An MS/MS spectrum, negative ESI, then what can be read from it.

{"spectrumId": "S1", "parentMz": 458.3130, "z": "1-", "collisionEnergy": 40, "ms2": [[59.012, 45], [104.064, 8], [269.212, 100, "C16H29O3- (C8H15NO4 lost)"], [279.044, 9]]}
Interpretation: Ion formula C24H44NO7-; adduct and structure open. RT = 51 s

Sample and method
Sample origin: Mus musculus
Instrument: Thermo Q Exactive Plus Orbitrap
Preparation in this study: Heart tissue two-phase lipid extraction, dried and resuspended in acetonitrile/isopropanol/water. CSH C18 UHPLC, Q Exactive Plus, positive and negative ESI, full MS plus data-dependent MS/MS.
Genotype: Fgf21 floxed control (wild type)
Method: negative ion mode, reversed phase C18
Time: 3 days post-surgery
Material: heart
Treatment: sham surgery (control)
Data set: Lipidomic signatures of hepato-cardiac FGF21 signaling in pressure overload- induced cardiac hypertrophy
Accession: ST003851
